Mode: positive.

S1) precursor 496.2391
mass=57.0344, height=0.04 [C3H5O+]
mass=69.0341, height=0.05 [C4H5O+]
mass=73.0290, height=0.09
mass=75.0446, height=0.12 [C3H7O2+]
mass=85.0289, height=0.07 [C4H5O2+]
mass=93.0703, height=0.28 [C7H9+]
mass=97.0287, height=0.10 [C5H5O2+]
mass=107.0858, height=0.05 [C8H11+]
mass=111.0807, height=0.05 [C7H11O+]
mass=115.0393, height=0.18
mass=119.0857, height=0.06 [C9H11+]
mass=121.1014, height=0.61 [C9H13+]
mass=123.1170, height=0.05 [C9H15+]
mass=127.0393, height=0.06 [C6H7O3+]
mass=133.0497, height=0.05
mass=139.1117, height=0.23 [C9H15O+]
mass=143.1066, height=0.08
mass=145.0496, height=0.07 [C6H9O4+]
mass=149.0960, height=0.19 [C10H13O+]
mass=167.1065, height=1.00 [C10H15O2+]
mass=185.1175, height=0.05 [C10H17O3+]
mass=191.1067, height=0.11
mass=207.1013, height=0.11
mass=209.1172, height=0.05
mass=217.1223, height=0.05
mass=245.1161, height=0.08
mass=263.1263, height=0.08
mass=281.1381, height=0.38
What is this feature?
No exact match. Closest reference: [(2S,3R,4S,5S,6R)-3,4,5-trihydroxy-6-(hydroxymethyl)oxan-2-yl] (2E,6E)-8-hydroxy-2,6-dimethylocta-2,6-dienoate, CC(=CCO)CCC=C(C)C(=O)OC1OC(CO)C(O)C(O)C1O ([M+NH4]+ 364.1966), shifted by +132.0423 (+C5H8O4). 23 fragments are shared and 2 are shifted. Ion C21H38NO12+, neutral C21H34O12. The link is tentative. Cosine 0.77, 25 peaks. Retention 240 s.

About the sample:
Sample origin: Albizia julibrissin
Mass spectrometer: Orbitrap Fusion
Material: leaf
Setting: botanical garden, adult live plants
Dataset: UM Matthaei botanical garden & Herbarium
Tags: Plant peptides
MassIVE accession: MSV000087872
